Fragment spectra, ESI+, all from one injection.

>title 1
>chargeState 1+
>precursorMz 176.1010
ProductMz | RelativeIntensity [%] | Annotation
113.067 | 19 | 
116.066 | 5 | 
130.095 | 7 | 
159.074 | 100 | C6H11N2O3+ (NH3 lost)
176.101 | 24 | precursor
END
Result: [M+H]+ of Citrulline (C6H13N3O3); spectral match. N=C(O)NCCCC(N)C(=O)O. Eluted at 0.2 min.

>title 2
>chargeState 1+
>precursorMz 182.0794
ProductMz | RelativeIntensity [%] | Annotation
119.044 | 7 | 
123.039 | 17 | 
136.073 | 86 | 
147.043 | 11 | C9H7O2+ (H2O + NH3 lost)
165.052 | 100 | C9H9O3+ (NH3 lost)
166.057 | 4 | 
182.080 | 68 | precursor
END
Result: Tyrosine, C9H11NO3, [M+H]+, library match (level 2). SMILES NC(Cc1ccc(O)cc1)C(=O)O. Eluted at 0.4 min.

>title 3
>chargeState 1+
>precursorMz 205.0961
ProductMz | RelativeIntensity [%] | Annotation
132.078 | 5 | 
144.080 | 5 | C10H10N+ (CH3NO2 lost)
146.059 | 16 | C9H8NO+ (C2H5NO lost)
159.092 | 11 | C10H11N2+ (CH2O2 lost)
188.070 | 100 | C11H10NO2+ (NH3 lost)
189.073 | 9 | 
205.095 | 11 | precursor
END
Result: Putatively Tryptophan (C11H12N2O2, [M+H]+): NC(Cc1c[nH]c2ccccc12)C(=O)O The spectrum does not separate it from O=C(O)CNCc1c[nH]c2ccccc12. Eluted at 1.3 min.

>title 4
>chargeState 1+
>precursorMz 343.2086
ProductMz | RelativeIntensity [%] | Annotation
163.073 | 10 | 
183.098 | 100 | C8H16NaO3+ (C8H16O3 lost)
184.101 | 13 | 
END
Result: The ion is C16H32NaO6+. Confidence 0.97. Eluted at 1.5 min.

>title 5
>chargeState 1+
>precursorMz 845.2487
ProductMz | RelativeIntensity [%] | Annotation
123.040 | 5 | 
139.036 | 8 | 
291.086 | 100 | C15H15O6+
292.090 | 19 | 
423.130 | 25 | 
424.129 | 7 | 
END
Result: The ion is C40H45O20+. Likely class: Flavonoids. Confidence 0.94. Eluted at 2.1 min.
Structure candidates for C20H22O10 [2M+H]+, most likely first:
Oc1ccc(C2Oc3cc(OC4OCC(O)C(O)C4O)cc(O)c3CC2O)cc1O: 0.30
OCC1OC(Oc2cc(O)c3c(c2)OC(c2ccc(O)c(O)c2)C(O)C3)C(O)C1O: 0.08
not listed: 0.62

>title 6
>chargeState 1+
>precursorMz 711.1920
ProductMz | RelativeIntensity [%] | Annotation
123.040 | 18 | 
127.034 | 46 | 
139.036 | 24 | 
163.036 | 27 | 
247.060 | 65 | C13H11O5+
248.063 | 13 | 
271.062 | 37 | C15H11O5+
275.051 | 26 | C14H11O6+
283.057 | 12 | C16H11O5+
287.057 | 22 | 
289.070 | 100 | C15H13O6+
290.073 | 26 | 
291.086 | 65 | C15H15O6+
292.095 | 10 | 
299.052 | 11 | C16H11O6+
301.069 | 23 | C16H13O6+
379.104 | 15 | 
409.093 | 43 | 
411.110 | 14 | C15H23O13+
421.113 | 36 | 
423.128 | 29 | 
424.137 | 13 | 
427.098 | 37 | C22H19O9+
541.135 | 12 | C27H25O12+ (C8H10O4 lost)
559.129 | 11 | C23H27O16+ (C12H8 lost)
579.148 | 89 | C30H27O12+ (C5H8O4 lost)
580.147 | 40 | 
711.191 | 20 | precursor
END
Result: Ion C35H35O16+, likely [M+H]+ of C35H34O16; structure open. Likely class: Flavonoids. Confidence 0.97. Eluted at 2.2 min.
Structure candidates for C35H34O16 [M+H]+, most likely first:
Oc1cc(O)c2c(c1)OC(c1ccc(O)c(O)c1)C(OC1OCC(O)C(O)C1O)C2c1c(O)cc(O)c2c1OC(c1ccc(O)c(O)c1)C(O)C2 (in silico): 0.09
Oc1cc(O)c2c(c1)OC(c1ccc(O)c(O)c1)C(O)C2c1c(OC2OCC(O)C(O)C2O)cc(O)c2c1OC(c1ccc(O)c(O)c1)C(O)C2: 0.07
not listed: 0.84

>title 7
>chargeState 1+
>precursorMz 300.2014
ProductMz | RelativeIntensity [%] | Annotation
89.056 | 40 | 
104.052 | 5 | 
109.061 | 5 | 
127.067 | 6 | 
133.023 | 5 | 
133.083 | 27 | 
137.048 | 4 | 
139.017 | 4 | 
147.040 | 6 | 
150.994 | 7 | 
154.135 | 6 | 
155.030 | 6 | 
158.003 | 5 | 
158.098 | 5 | 
161.064 | 7 | 
177.110 | 32 | 
198.089 | 6 | 
221.080 | 5 | 
242.114 | 6 | 
265.149 | 4 | 
266.989 | 5 | 
275.254 | 4 | 
281.141 | 7 | 
283.176 | 100 | C12H27O7+ (NH3 lost)
284.176 | 7 | 
285.069 | 4 | 
END
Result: The ion is C12H30NO7+. Another ion of the same compound would help confirm this. Confidence 0.92. Eluted at 2.2 min.

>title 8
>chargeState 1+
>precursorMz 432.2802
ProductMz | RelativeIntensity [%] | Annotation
89.055 | 6 | 
133.084 | 32 | C6H13O3+
177.109 | 20 | 
183.102 | 6 | C10H15O3+
186.076 | 5 | C8H12NO4+
218.180 | 5 | 
230.107 | 7 | 
256.164 | 5 | 
261.101 | 6 | 
265.142 | 5 | 
265.166 | 5 | 
268.036 | 11 | 
283.173 | 5 | C12H27O7+ (C6H15NO3 lost)
289.074 | 5 | 
293.129 | 8 | 
313.131 | 6 | 
318.091 | 5 | 
340.093 | 5 | 
368.161 | 6 | 
373.200 | 6 | 
387.051 | 8 | 
397.243 | 7 | C18H37O9+ (H2O + NH3 lost)
414.197 | 6 | 
415.190 | 7 | 
415.253 | 100 | C18H39O10+ (NH3 lost)
416.260 | 12 | 
430.153 | 6 | 
432.285 | 6 | 
END
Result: The ion is C18H42NO10+. Another ion of the same compound would help confirm this. Confidence 0.91. Eluted at 2.5 min.

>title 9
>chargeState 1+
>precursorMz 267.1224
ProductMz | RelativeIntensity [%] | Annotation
171.075 | 4 | 
187.074 | 9 | C12H11O2+ (C2H8O3 lost)
204.077 | 4 | 
219.102 | 6 | C13H15O3+ (CH4O2 lost)
249.112 | 100 | C14H17O4+ (H2O lost)
250.115 | 18 | 
END
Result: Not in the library, but it fragments like Citrinin (CC1=c2c(C)c(O)c(C(=O)O)c(O)c2=COC1C) offset by +16.0313 = +CH4. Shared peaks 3, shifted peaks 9. That gives C14H18O5 ([M+H]+). The link is tentative. Eluted at 2.5 min.

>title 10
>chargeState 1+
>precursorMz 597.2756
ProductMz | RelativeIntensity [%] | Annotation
121.058 | 4 | 
139.070 | 6 | 
147.064 | 5 | C6H11O4+
157.080 | 8 | 
189.077 | 5 | 
193.136 | 5 | 
199.106 | 6 | 
207.142 | 10 | 
211.132 | 18 | C12H19O3+
217.121 | 27 | C14H17O2+
235.131 | 73 | C14H19O3+
236.135 | 10 | 
253.142 | 100 | C14H21O4+
254.151 | 10 | 
271.151 | 21 | C14H23O5+
272.155 | 10 | 
281.137 | 19 | C15H21O5+
283.151 | 19 | C15H23O5+
289.163 | 78 | C14H25O6+
290.170 | 12 | 
318.116 | 5 | 
337.107 | 17 | 
338.104 | 5 | 
351.149 | 5 | 
353.192 | 5 | C19H29O6+
365.124 | 5 | C11H25O13+
367.175 | 4 | 
417.202 | 5 | 
END
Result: Ion C26H45O15+, likely [M+H]+ of C26H44O15; structure open. Confidence 0.92. Eluted at 2.6 min.

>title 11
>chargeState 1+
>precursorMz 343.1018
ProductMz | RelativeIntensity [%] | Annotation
97.023 | 5 | 
155.062 | 4 | 
163.073 | 22 | C10H11O2+ (C5H8O7 lost)
181.047 | 100 | C9H9O4+ (C6H10O5 lost)
182.050 | 11 | 
199.058 | 5 | C9H11O5+ (C6H8O4 lost)
325.089 | 14 | C15H17O8+ (H2O lost)
341.194 | 6 | 
343.104 | 7 | precursor
END
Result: The ion is C15H19O9+. Confidence 0.99. Eluted at 2.6 min.

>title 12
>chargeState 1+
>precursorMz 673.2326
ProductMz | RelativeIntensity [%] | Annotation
181.048 | 100 | C9H9O4+
182.053 | 9 | 
185.079 | 15 | C9H13O4+
199.061 | 18 | C9H11O5+
251.100 | 5 | 
277.104 | 6 | C15H17O5+
295.114 | 10 | C15H19O6+
313.127 | 9 | C15H21O7+
325.095 | 6 | 
343.103 | 33 | C15H19O9+
344.108 | 7 | 
521.582 | 4 | 
671.350 | 9 | 
END
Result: Ion C30H41O17+, likely [M+H]+ of C30H40O17; structure open. Confidence 0.94. Eluted at 2.7 min.

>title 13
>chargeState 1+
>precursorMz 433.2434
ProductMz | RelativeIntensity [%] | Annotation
125.092 | 9 | 
155.101 | 5 | 
171.100 | 23 | C9H15O3+
189.111 | 17 | C9H17O4+
227.126 | 100 | C12H19O4+
228.135 | 16 | 
233.079 | 5 | C13H13O4+
245.137 | 61 | C12H21O5+ (C9H16O4 lost)
246.139 | 11 | 
293.133 | 9 | 
312.161 | 6 | 
317.175 | 7 | C19H25O4+ (C2H12O5 lost)
335.179 | 5 | 
372.080 | 5 | 
377.152 | 12 | 
397.221 | 46 | C21H33O7+ (2 H2O lost)
399.231 | 4 | 
414.289 | 4 | 
415.235 | 99 | C21H35O8+ (H2O lost)
416.234 | 20 | 
417.244 | 19 | 
431.209 | 7 | 
431.236 | 9 | 
431.279 | 11 | 
END
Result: Tentative composition C21H37O9+. Eluted at 3.5 min.

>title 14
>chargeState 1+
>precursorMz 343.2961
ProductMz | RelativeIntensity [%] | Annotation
240.232 | 100 | C15H30NO+ (C4H9NO2 lost)
241.236 | 15 | 
343.296 | 11 | precursor
END
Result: The ion is C19H39N2O3+. Likely class: Carboxylic acids and derivatives. Confidence 0.99. Eluted at 3.7 min.

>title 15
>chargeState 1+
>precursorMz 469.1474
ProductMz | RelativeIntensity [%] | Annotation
95.079 | 3 | 
113.056 | 2 | C4H10NaO2+
126.061 | 2 | 
152.067 | 2 | 
171.096 | 3 | 
177.159 | 2 | 
196.042 | 2 | 
207.140 | 3 | 
227.129 | 9 | 
233.077 | 3 | C11H14NaO4+
234.081 | 3 | 
234.985 | 2 | 
245.138 | 10 | C12H21O5+
249.162 | 2 | 
254.108 | 2 | 
261.108 | 6 | 
262.118 | 2 | 
274.166 | 2 | 
288.162 | 2 | 
297.163 | 2 | 
309.168 | 2 | 
312.170 | 2 | 
325.145 | 2 | C20H21O4+ (C3H5NaO5 lost)
365.028 | 2 | 
453.229 | 8 | 
467.235 | 2 | 
467.264 | 4 | 
469.146 | 100 | precursor
END
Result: Ion C23H26NaO9+, likely [M+Na]+ of C23H26O9; structure open. Another ion of the same compound would help confirm this. Confidence 0.91. Eluted at 3.7 min.

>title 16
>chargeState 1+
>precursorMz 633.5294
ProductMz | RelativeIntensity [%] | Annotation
149.059 | 11 | C9H9O2+
245.226 | 8 | C18H29+
253.253 | 7 | C17H33O+
263.235 | 19 | C18H31O+
279.236 | 7 | 
281.247 | 62 | C18H33O2+
282.250 | 10 | 
299.258 | 100 | C18H35O3+
300.262 | 20 | 
317.270 | 18 | C18H37O4+
318.271 | 6 | 
337.107 | 15 | 
339.252 | 5 | C20H35O4+
631.351 | 7 | 
END
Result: The ion is C36H73O8+. Confidence 1.00. Eluted at 4.3 min.

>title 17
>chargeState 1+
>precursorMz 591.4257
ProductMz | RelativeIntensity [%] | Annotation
411.363 | 100 | C29H47O+ (C6H12O6 lost)
412.366 | 34 | 
413.371 | 5 | 
429.373 | 7 | C29H49O2+ (C6H10O5 lost)
589.431 | 4 | 
591.429 | 8 | precursor
END
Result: Ion C35H59O7+, likely [M+H]+ of C35H58O7; structure open. Confidence 0.95. Eluted at 5.2 min.
Structure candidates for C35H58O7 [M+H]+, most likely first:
CCC(CCC(C)C1CCC2C3C(=O)C=C4CC(OC5OC(CO)C(O)C(O)C5O)CCC4(C)C3CCC12C)C(C)C: 0.47
not listed: 0.53

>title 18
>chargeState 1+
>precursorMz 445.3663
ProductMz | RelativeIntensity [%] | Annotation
83.080 | 4 | 
111.111 | 3 | 
161.092 | 3 | 
171.115 | 7 | C13H15+
175.110 | 5 | C12H15O+
222.197 | 3 | 
229.158 | 5 | C16H21O+
247.244 | 3 | 
259.242 | 3 | C19H31+ (C10H18O3 lost)
269.183 | 5 | 
270.188 | 3 | 
287.199 | 6 | C19H27O2+ (C10H22O lost)
287.274 | 4 | C21H35+ (C8H14O3 lost)
297.223 | 3 | 
329.232 | 3 | 
381.356 | 3 | 
391.331 | 4 | C29H43+ (3 H2O lost)
399.363 | 5 | C28H47O+ (CH2O2 lost)
401.345 | 3 | 
409.345 | 11 | C29H45O+ (2 H2O lost)
410.344 | 3 | 
425.345 | 18 | 
426.358 | 4 | 
427.357 | 34 | C29H47O2+ (H2O lost)
428.359 | 9 | 
429.365 | 6 | 
443.334 | 28 | 
445.367 | 100 | precursor
END
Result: The ion is C29H49O3+. Confidence 0.91. Eluted at 5.7 min.
Structure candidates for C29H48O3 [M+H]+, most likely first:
CCC(CCC(C)C1CCC2C1(C)CCC1C23C=CC2(CC(O)CCC12C)OO3)C(C)C: 0.09
Schleicherastatin 5, CCC(CC(O)C(C)C1CCC2C3C(=O)C=C4CC(O)CCC4(C)C3CCC12C)C(C)C: 0.08
CC(C)C(C)C1CC1C(C)C1CCC2C3=CC(O)C4(O)CC(O)CCC4(C)C3CCC21C: 0.03
not listed: 0.80

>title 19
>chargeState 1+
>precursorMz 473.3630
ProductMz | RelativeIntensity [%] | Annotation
119.081 | 8 | 
127.113 | 7 | C8H15O+
135.112 | 9 | 
145.095 | 7 | 
152.996 | 10 | 
159.113 | 13 | 
161.097 | 7 | C11H13O+
174.136 | 10 | 
189.110 | 8 | C9H17O4+
191.175 | 7 | 
205.195 | 22 | C15H25+
231.212 | 8 | 
233.177 | 14 | 
259.127 | 10 | 
299.257 | 12 | C18H35O3+ (C12H14O lost)
331.265 | 13 | C22H35O2+ (C8H14O2 lost)
357.279 | 12 | C24H37O2+ (C6H12O2 lost)
373.270 | 8 | C24H37O3+ (C6H12O lost)
427.356 | 100 | C29H47O2+ (CH2O2 lost)
428.359 | 22 | 
429.379 | 8 | 
431.353 | 10 | C28H47O3+ (C2H2O lost)
457.379 | 7 | 
470.343 | 8 | 
471.231 | 10 | 
471.304 | 11 | 
471.341 | 14 | 
471.375 | 9 | 
END
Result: The ion is C30H49O4+. Confidence 0.97. Eluted at 5.7 min.

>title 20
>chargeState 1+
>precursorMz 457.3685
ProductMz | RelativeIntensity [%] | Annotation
137.129 | 7 | 
221.143 | 4 | 
243.209 | 6 | C18H27+
287.236 | 7 | C20H31O+ (C10H18O2 lost)
303.243 | 5 | 
411.358 | 9 | C29H47O+ (CH2O2 lost)
412.362 | 4 | 
422.344 | 4 | 
439.358 | 100 | C30H47O2+ (H2O lost)
440.362 | 30 | 
441.376 | 6 | 
457.365 | 63 | precursor
END
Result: The ion is C30H49O3+. Confidence 0.99. Eluted at 5.8 min.

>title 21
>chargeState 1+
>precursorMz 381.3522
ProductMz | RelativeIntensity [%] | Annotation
81.064 | 6 | 
95.080 | 3 | 
97.095 | 2 | 
109.097 | 3 | 
131.084 | 2 | C10H11+
133.098 | 6 | 
137.128 | 2 | 
145.100 | 6 | C11H13+
147.114 | 6 | 
157.098 | 2 | 
159.116 | 12 | C12H15+
161.132 | 2 | C12H17+
173.132 | 7 | C13H17+
199.146 | 3 | C15H19+ (C13H26 lost)
201.161 | 1 | C15H21+ (C13H24 lost)
207.211 | 2 | C15H27+ (C13H18 lost)
213.161 | 3 | C16H21+ (C12H24 lost)
215.178 | 2 | C16H23+ (C12H22 lost)
227.182 | 2 | 
233.231 | 1 | 
241.196 | 4 | C18H25+ (C10H20 lost)
255.210 | 4 | C19H27+ (C9H18 lost)
261.259 | 3 | C19H33+ (C9H12 lost)
273.263 | 2 | 
283.241 | 2 | C21H31+ (C7H14 lost)
287.275 | 2 | C21H35+ (C7H10 lost)
313.292 | 2 | 
381.352 | 100 | precursor
END
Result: The ion is C28H45+. Likely class: Steroids and steroid derivatives. Confidence 0.97. Eluted at 5.8 min.

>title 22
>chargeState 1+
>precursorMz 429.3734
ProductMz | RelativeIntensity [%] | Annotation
85.096 | 1 | 
145.100 | 1 | C11H13+
149.095 | 1 | C10H13O+
149.129 | 1 | 
157.099 | 1 | C12H13+
159.115 | 1 | C12H15+
161.120 | 1 | 
175.110 | 2 | C12H15O+
177.126 | 1 | C12H17O+
177.163 | 1 | C13H21+
199.142 | 1 | 
203.141 | 1 | C14H19O+
215.142 | 1 | C15H19O+
217.158 | 1 | C15H21O+
217.195 | 1 | C16H25+
229.159 | 2 | C16H21O+
247.168 | 1 | C16H23O2+ (C13H26 lost)
257.191 | 1 | C18H25O+ (C11H24O lost)
271.206 | 2 | C19H27O+ (C10H22O lost)
272.205 | 1 | 
275.275 | 1 | 
303.310 | 1 | 
393.351 | 3 | C29H45+ (2 H2O lost)
411.362 | 17 | C29H47O+ (H2O lost)
412.363 | 3 | 
427.358 | 3 | 
429.374 | 100 | precursor
END
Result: Tentative composition C29H49O2+. Confidence 0.66. Eluted at 6.1 min.

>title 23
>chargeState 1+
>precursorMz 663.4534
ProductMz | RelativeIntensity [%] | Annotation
87.039 | 3 | 
99.076 | 7 | 
101.091 | 6 | 
108.081 | 14 | 
115.070 | 11 | 
117.087 | 35 | 
137.103 | 9 | 
157.120 | 6 | 
166.126 | 9 | 
175.131 | 24 | 
195.149 | 4 | 
233.175 | 15 | 
291.217 | 6 | 
327.080 | 4 | 
367.268 | 6 | 
384.147 | 4 | 
439.205 | 11 | C26H32O4P+
440.203 | 5 | 
495.267 | 38 | C30H40O4P+ (C12H24 lost)
496.268 | 13 | 
497.271 | 4 | 
551.329 | 38 | C34H48O4P+ (C8H16 lost)
552.334 | 17 | 
607.388 | 46 | C38H56O4P+ (C4H8 lost)
608.394 | 25 | 
609.402 | 5 | C38H58O4P+ (C4H6 lost)
661.472 | 3 | 
663.455 | 100 | precursor
END
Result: C42H63O4P, [M+H]+: Tris(2,4-di-tert-butylphenyl)phosphate or an isomer (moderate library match). CC(C)(C)c1ccc(OP(=O)(Oc2ccc(C(C)(C)C)cc2C(C)(C)C)Oc2ccc(C(C)(C)C)cc2C(C)(C)C)c(C(C)(C)C)c1. Eluted at 6.3 min.

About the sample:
Organism: Homo sapiens
Instrument: maXis
Material: skin
Clinical group: healthy
Title: DrugMetabolism
Tags: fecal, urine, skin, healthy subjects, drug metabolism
